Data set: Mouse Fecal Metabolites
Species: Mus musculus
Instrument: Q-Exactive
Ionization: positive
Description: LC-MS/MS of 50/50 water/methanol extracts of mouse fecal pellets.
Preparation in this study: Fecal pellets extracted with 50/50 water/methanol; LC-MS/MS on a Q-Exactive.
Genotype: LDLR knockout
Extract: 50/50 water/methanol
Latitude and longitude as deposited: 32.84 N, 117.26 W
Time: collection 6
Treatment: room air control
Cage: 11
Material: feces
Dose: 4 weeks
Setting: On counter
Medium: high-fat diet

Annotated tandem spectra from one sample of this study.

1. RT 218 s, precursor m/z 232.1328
strong (>30%): 204.138 [C13H18NO+ (loss of CO)]
medium (5-30%): 176.107 [C11H14NO+ (loss of C3H4O)] 189.115 205.142 232.133 [precursor]
weak (<5%): 134.060 161.083 162.091 175.099
-> The ion is C14H18NO2+.

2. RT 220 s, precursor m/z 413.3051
strong (>30%): 81.070 [C6H9+] 93.070 [C7H9+] 95.085 [C7H11+] 99.081 [C6H11O+] 107.087 [C8H11+] 109.101 [C8H13+] 119.085 [C9H11+] 121.101 [C9H13+] 133.101 [C10H13+] 135.117 [C10H15+] 141.091 [C8H13O2+] 145.103 147.117 [C11H15+] 149.096 [C10H13O+] 159.117 [C12H15+] 161.134 173.133 [C13H17+] 211.151 253.194 [C19H25+] 271.205 [C19H27O+] 288.123 290.101 395.294 [C27H39O2+ (loss of H2O)] 413.310
medium (5-30%): 67.055 [C5H7+] 69.071 [C5H9+] 105.070 [C8H9+] 123.082 157.103 197.133 [C15H17+] 199.148 [C15H19+] 255.210 [C19H27+] 269.189 [C19H25O+] 355.264 [C24H35O2+ (loss of C3H6O)] 377.284 [C27H37O+ (loss of 2 H2O)] 396.305 [C27H40O2+•]
-> The ion is C27H41O3+. Class: Steroids and steroid derivatives.

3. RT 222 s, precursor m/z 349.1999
strong (>30%): 126.022 257.189 [C18H25O+ (loss of C2H4O4)] 285.185 [C19H25O2+ (loss of CH2O2 + H2O)] 303.194 [C19H27O3+ (loss of CH2O2)] 331.194
medium (5-30%): 81.070 [C6H9+] 93.070 [C7H9+] 95.085 [C7H11+] 105.070 [C8H9+] 107.085 [C8H11+] 109.101 [C8H13+] 119.085 [C9H11+] 121.101 [C9H13+] 133.101 [C10H13+] 135.117 [C10H15+] 145.102 [C11H13+] 147.117 [C11H15+] 149.132 [C11H17+] 159.119 161.132 [C12H17+] 171.117 [C13H15+] 173.132 [C13H17+] 183.043 [C12H7O2+] 185.132 [C14H17+] 196.169 217.125 239.179 [C18H23+] 258.193 267.174 [C19H23O+ (loss of CH6O4)] 267.210 287.204 313.220 331.231 332.197 333.211 349.203 [precursor]
-> C20H29O5+; most likely C20H28O5 as [M+H]+. No structure assigned.
Structure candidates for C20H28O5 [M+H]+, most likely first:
- Gibberellin A53, C=C1CC23CC1(O)CCC2C1(C)CCCC(C)(C(=O)O)C1C3C(=O)O: 0.12
- not listed: 0.88

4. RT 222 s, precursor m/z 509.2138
strong (>30%): 411.250 [C24H36NaO4+ (loss of H2O4S)] 429.261 [C24H38NaO5+ (loss of SO3)]
medium (5-30%): 81.070 [C6H9+] 86.097 95.086 [C7H11+] 100.077 102.056 107.087 [C8H11+] 109.101 [C8H13+] 119.087 [C9H11+] 120.066 121.103 126.022 145.103 159.119 355.268 412.254 413.264 [C24H38NaO4+ (loss of O4S)] 430.264
weak (<5%): 70.066 74.061 93.071 [C7H9+] 105.071 125.098 133.103 135.119 137.061 147.119 149.097 171.119 199.150 337.258 356.272 357.275 [C22H38NaO2+] 411.199 447.354
-> C24H38NaO8S+; most likely C24H38O8S as [M+Na]+. No structure assigned. Class: Steroids and steroid derivatives.
Structure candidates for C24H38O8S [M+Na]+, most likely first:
- CC(CCC(=O)O)C1CCC2C3C(OS(=O)(=O)O)CC4CC(=O)CCC4(C)C3CC(O)C12C: 0.07
- CC(CCC(=O)O)C1CCC2C3C(O)CC4CC(OS(=O)(=O)O)CCC4(C)C3CC(=O)C12C (in silico): 0.04
- not listed: 0.89

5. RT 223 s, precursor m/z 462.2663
strong (>30%): 126.022 [C2H8NO3S+] 209.132 [C16H17+] 319.241 [C24H31+] 337.252 [C24H33O+] 462.267 [precursor]
medium (5-30%): 81.070 [C6H9+] 90.055 93.070 [C7H9+] 95.085 [C7H11+] 105.070 [C8H9+] 107.085 [C8H11+] 109.102 [C8H13+] 119.087 121.101 [C9H13+] 131.085 [C10H11+] 133.103 135.117 [C10H15+] 145.101 [C11H13+] 147.117 [C11H15+] 157.101 [C12H13+] 159.117 [C12H15+] 161.133 [C12H17+] 171.116 [C13H15+] 173.135 [C10H21S+] 185.132 [C14H17+] 199.148 [C15H19+] 208.064 [C7H14NO4S+] 211.148 [C16H19+] 213.164 [C16H21+] 225.164 [C17H21+] 227.143 [C16H19O+] 227.178 [C17H23+] 241.195 299.240 338.254 447.355
-> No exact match. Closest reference: (((7a,12b)-7,12-dihydroxy-24-oxocholan-24-yl)amino)ethanesulfonic acid, CC(CCC(=O)NCCS(=O)(=O)O)C1CCC2C3C(O)CC4CCCCC4(C)C3CC(O)C12C ([M+H-2H2O]+ 464.2829), shifted by -2.0157 (-H2). That gives C26H40NO4S+. The link is tentative.

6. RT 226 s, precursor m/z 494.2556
strong (>30%): 126.022 [C2H8NO3S+] 209.132 [C16H17+]
medium (5-30%): 81.070 [C6H9+] 93.071 [C7H9+] 95.086 [C7H11+] 105.071 [C8H9+] 106.050 107.086 [C8H11+] 109.101 [C8H13+] 119.086 [C9H11+] 121.101 [C9H13+] 127.113 135.117 145.101 [C11H13+] 147.118 149.098 155.088 [C9H15S+] 157.103 159.117 [C12H15+] 169.103 [C10H17S+] 171.119 [C10H19S+] 173.098 [C9H17OS+] 183.118 [C14H15+] 197.133 [C15H17+] 199.151 [C12H23S+] 208.063 [C7H14NO4S+] 210.136 227.143 [C16H19O+] 241.161 [C14H25OS+] 271.205 315.209 [C24H27+] 333.220 [C24H29O+] 334.224 337.251 351.231 [C24H31O2+] 476.256
-> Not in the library, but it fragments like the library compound (CC(CCC(=O)NCCS(=O)(=O)O)C1CCC2C3C=CC4CC(=O)CCC4(C)C3CC(O)C12C) offset by -2.0157 = -H2. That gives C26H39NO6S ([M+H]+). The link is tentative.

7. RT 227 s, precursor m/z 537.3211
strong (>30%): 85.028 [C4H5O2+] 126.022 [C2H8NO3S+] 412.305 [C23H42NO5+] 537.320 [precursor]
medium (5-30%): 60.081 [C3H10N+] 81.070 [C6H9+] 86.097 [C5H12N+] 93.070 [C7H9+] 95.085 [C7H11+] 97.101 [C7H13+] 107.087 [C8H11+] 109.101 [C8H13+] 119.087 121.102 [C9H13+] 123.117 [C9H15+] 125.097 133.103 135.117 [C10H15+] 144.102 [C7H14NO2+] 147.119 149.134 159.117 [C12H15+] 161.134 162.114 205.195 [C15H25+] 223.206 [C15H27O+] 268.230 287.221 [C16H31O4+] 355.270 358.205 [C18H32NO4S+] 376.221 385.311 [C23H45O2S+] 386.320 411.322 [C23H43N2O4+] 413.308 447.355
-> C25H49N2O8S+; most likely C25H48N2O8S as [M+H]+. No structure assigned. Class: Fatty Acyls.
Structure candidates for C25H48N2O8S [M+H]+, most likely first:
- C[N+](C)(C)CC(CC(=O)[O-])OC(=O)CCCCCCCCCCCCCCC(=O)NCCS(=O)(=O)O (in silico): 0.21
- not listed: 0.79

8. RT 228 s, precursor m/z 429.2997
strong (>30%): 411.289 [C27H39O3+ (loss of H2O)] 429.300 [precursor]
medium (5-30%): 81.070 [C6H9+] 93.070 [C7H9+] 95.085 [C7H11+] 105.070 [C8H9+] 107.085 [C8H11+] 109.101 [C8H13+] 119.086 [C9H11+] 121.103 123.080 [C8H11O+] 131.086 [C10H11+] 133.101 [C10H13+] 135.117 [C10H15+] 141.091 [C8H13O2+] 145.101 [C11H13+] 147.117 [C11H15+] 157.103 159.119 161.133 [C12H17+] 162.112 165.091 [C10H13O2+] 171.119 173.133 [C13H17+] 185.135 197.135 199.148 [C15H19+] 211.148 [C16H19+] 225.167 229.158 [C16H21O+] 253.194 [C19H25+] 271.205 [C19H27O+] 393.278 [C27H37O2+ (loss of 2 H2O)] 394.280 412.292 413.305
-> The ion is C27H41O4+. Class: Steroids and steroid derivatives.

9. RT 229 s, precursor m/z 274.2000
strong (>30%): 95.085 [C7H11+] 121.101 [C9H13+] 175.148 [C13H19+ (loss of CH9NO4)] 257.178
medium (5-30%): 57.034 [C3H5O+] 67.055 [C5H7+] 81.070 [C6H9+] 93.070 [C7H9+] 105.070 [C8H9+] 107.085 [C8H11+] 109.101 [C8H13+] 113.097 [C7H13O+] 119.085 [C9H11+] 121.029 [C7H5O2+] 122.106 126.023 133.101 [C10H13+] 135.118 145.103 147.081 [C10H11O+] 147.119 149.098 153.129 163.114 176.154 181.125 191.109 193.161 211.172 214.115 223.119 227.127 229.162 229.198 239.167 241.147
-> C14H28NO4+; most likely C14H24O4 as [M+NH4]+. No structure assigned.

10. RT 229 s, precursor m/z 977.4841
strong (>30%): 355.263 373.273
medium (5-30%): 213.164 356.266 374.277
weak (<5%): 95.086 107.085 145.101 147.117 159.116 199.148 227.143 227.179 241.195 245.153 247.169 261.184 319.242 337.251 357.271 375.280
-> Not annotated.

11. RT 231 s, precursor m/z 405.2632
strong (>30%): 209.132 [C16H17+] 213.164 [C16H21+] 227.143 [C16H19O+] 229.158 [C16H21O+] 323.236 [C23H31O+ (loss of CH6O4)] 351.231 [C24H31O2+ (loss of 3 H2O)] 353.247 369.242 [C24H33O3+ (loss of 2 H2O)] 387.252 [C24H35O4+ (loss of H2O)]
medium (5-30%): 93.070 [C7H9+] 95.085 [C7H11+] 105.070 [C8H9+] 107.085 [C8H11+] 119.085 [C9H11+] 121.101 [C9H13+] 133.101 [C10H13+] 145.101 [C11H13+] 147.117 [C11H15+] 157.101 [C12H13+] 159.117 [C12H15+] 171.117 [C13H15+] 185.132 [C14H17+] 197.132 [C15H17+] 199.148 [C15H19+] 211.148 [C16H19+] 241.158 [C17H21O+] 307.205 [C22H27O+ (loss of C2H10O4)] 311.199 [C21H27O2+ (loss of C3H10O3)] 324.239 333.220 [C24H29O+ (loss of H8O4)] 335.236 341.247 [C23H33O2+ (loss of CH2O2 + H2O)] 352.234 370.245 371.257 388.255
-> The ion is C24H37O5+. Class: Steroids and steroid derivatives.

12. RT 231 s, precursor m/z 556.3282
strong (>30%): 95.085 [C7H11+] 126.022 [C2H8NO3S+] 159.119 [C9H19S+] 253.195 [C19H25+] 269.189 [C19H25O+] 377.284 [C27H37O+] 395.294 [C27H39O2+] 502.298 [C29H44NO4S+ (loss of 3 H2O)] 520.310 [C29H46NO5S+ (loss of 2 H2O)]
medium (5-30%): 81.070 [C6H9+] 97.101 [C7H13+] 107.085 [C8H11+] 109.101 [C8H13+] 121.101 [C9H13+] 133.101 [C10H13+] 135.117 [C10H15+] 145.101 [C11H13+] 147.117 [C11H15+] 157.101 [C12H13+] 161.132 [C12H17+] 173.135 [C10H21S+] 175.151 [C10H23S+] 185.132 [C14H17+] 187.148 [C14H19+] 199.148 [C15H19+] 209.132 [C16H17+] 211.148 [C16H19+] 213.164 [C16H21+] 251.179 [C19H23+] 267.215 [C17H31S+] 349.289 [C26H37+] 367.299 [C26H39O+] 378.287 396.298 503.301 521.313
-> C29H50NO7S+; most likely C29H49NO7S as [M+H]+. No structure assigned. Class: Steroids and steroid derivatives.

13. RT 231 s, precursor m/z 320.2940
strong (>30%): 91.054 [C7H7+] 320.294 [precursor]
medium (5-30%): 58.066 [C3H8N+] 228.232 [C14H30NO+ (loss of C7H8)]
weak (<5%): 92.057 160.079 229.235
-> C21H38NO+; most likely C21H38NO as [M]+. No structure assigned. Class: Benzene and substituted derivatives.
Structure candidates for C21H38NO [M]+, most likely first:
- benzyl-(12-hydroxydodecyl)-dimethylazanium, C[N+](C)(CCCCCCCCCCCCO)Cc1ccccc1: 0.48
- benzyl-(2-hydroxydodecyl)-dimethylazanium, CCCCCCCCCCC(O)C[N+](C)(C)Cc1ccccc1: 0.12
- benzyl-(11-hydroxydodecyl)-dimethylazanium, CC(O)CCCCCCCCCC[N+](C)(C)Cc1ccccc1: 0.10
- not listed: 0.30

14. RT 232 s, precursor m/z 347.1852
strong (>30%): 109.101 [C8H13+] 173.117 [C9H17O3+] 255.174 [C18H23O+ (loss of C2H4O4)] 257.189 [C18H25O+ (loss of C2H2O4)] 301.179 [C19H25O3+ (loss of CH2O2)]
medium (5-30%): 67.054 [C5H7+] 81.070 [C6H9+] 83.086 [C6H11+] 93.070 [C7H9+] 95.085 [C7H11+] 97.101 [C7H13+] 99.080 [C6H11O+] 107.085 [C8H11+] 119.085 [C9H11+] 121.101 [C9H13+] 125.096 [C8H13O+] 133.065 [C9H9O+] 133.101 [C10H13+] 135.117 [C10H15+] 149.132 [C11H17+] 155.106 [C9H15O2+] 159.117 [C12H15+] 171.116 [C13H15+] 189.112 [C9H17O4+] 195.138 [C12H19O2+] 213.148 [C12H21O3+] 237.163 [C18H21+] 256.177 277.215 283.168 [C19H23O2+ (loss of CH2O2 + H2O)] 285.183 [C19H25O2+ (loss of CH2O3)] 295.226 302.182 329.174 [C20H25O4+ (loss of H2O)] 331.190 347.184 [precursor]
-> The ion is C20H27O5+.

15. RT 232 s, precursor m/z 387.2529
strong (>30%): 95.085 [C7H11+] 107.085 [C8H11+] 119.086 [C9H11+] 145.101 [C11H13+] 159.117 [C12H15+] 199.148 [C15H19+] 209.132 [C16H17+] 213.164 [C16H21+] 227.143 [C16H19O+] 229.158 [C16H21O+] 323.236 [C23H31O+ (loss of CH2O2 + H2O)] 333.220 [C24H29O+ (loss of 3 H2O)] 351.231 [C24H31O2+ (loss of 2 H2O)] 353.247 369.242 [C24H33O3+ (loss of H2O)] 371.257
medium (5-30%): 81.070 [C6H9+] 93.070 [C7H9+] 105.070 [C8H9+] 121.101 [C9H13+] 123.080 [C8H11O+] 133.101 [C10H13+] 147.117 [C11H15+] 157.101 [C12H13+] 171.117 [C13H15+] 183.117 [C14H15+] 185.132 [C14H17+] 197.133 [C15H17+] 211.148 [C16H19+] 307.205 [C22H27O+ (loss of C2H8O3)] 311.199 [C21H27O2+ (loss of C3H8O2)] 324.239 341.247 [C23H33O2+ (loss of CH2O2)] 352.235 370.245 387.253 [precursor]
-> The ion is C24H35O4+. Class: Steroids and steroid derivatives.

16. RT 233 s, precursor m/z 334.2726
strong (>30%): 91.054 [C7H7+] 334.273 [precursor]
medium (5-30%): 58.066 [C3H8N+] 242.211 [C14H28NO2+ (loss of C7H8)]
weak (<5%): 81.070 92.057 93.070 95.085 107.085 109.101 119.086 121.101 133.101 159.117 179.070 243.214 253.194 270.193 271.204 289.215
-> C21H36NO2+; most likely C21H36NO2 as [M]+. No structure assigned. Class: Benzene and substituted derivatives.
Structure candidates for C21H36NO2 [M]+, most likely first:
- C[N+](C)(CCCCCCCCCCCC(=O)O)Cc1ccccc1 (in silico): 0.22
- not listed: 0.78

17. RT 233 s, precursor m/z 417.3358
strong (>30%): 81.070 [C6H9+] 109.101 [C8H13+] 145.101 [C11H13+] 159.117 [C12H15+] 285.184 381.315 [C27H41O+ (loss of 2 H2O)] 399.325 [C27H43O2+ (loss of H2O)] 400.330
medium (5-30%): 67.054 [C5H7+] 93.070 [C7H9+] 95.085 [C7H11+] 105.071 [C8H9+] 106.050 107.085 [C8H11+] 119.086 [C9H11+] 121.101 [C9H13+] 131.086 [C10H11+] 133.101 [C10H13+] 135.118 147.117 [C11H15+] 157.101 [C12H13+] 161.132 [C12H17+] 171.117 [C13H15+] 173.133 [C13H17+] 185.135 187.148 [C14H19+] 199.148 [C15H19+] 201.167 213.164 [C16H21+] 227.179 [C17H23+] 241.195 [C18H25+] 253.194 255.210 [C19H27+] 336.252 382.318 417.337 [precursor]
-> The ion is C27H45O3+. Class: Steroids and steroid derivatives.

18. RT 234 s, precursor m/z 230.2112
strong (>30%): 69.070 [C5H9+] 81.070 [C6H9+] 83.086 [C6H11+] 95.085 [C7H11+] 97.101 [C7H13+] 121.101 [C9H13+] 135.117 [C10H15+ (loss of C3H13NO2)] 177.164 [C13H21+ (loss of 2 H2O + NH3)] 195.174 [C13H23O+ (loss of H2O + NH3)] 204.102
medium (5-30%): 55.055 [C4H7+] 57.070 [C4H9+] 67.055 [C5H7+] 71.086 [C5H11+] 72.082 [C4H10N+] 85.066 [C5H9O+] 85.102 [C6H13+] 86.097 [C5H12N+] 93.071 [C7H9+] 97.065 [C6H9O+] 99.081 [C6H11O+] 100.076 [C5H10NO+] 107.085 [C8H11+] 109.101 [C8H13+] 111.081 [C7H11O+] 111.117 [C8H15+] 114.093 115.076 [C6H11O2+] 125.096 [C8H13O+] 136.122 139.112 178.167 196.181 204.142 212.201 [C13H26NO+ (loss of H2O)] 230.212 [precursor]
-> The ion is C13H28NO2+. Class: Fatty Acyls.
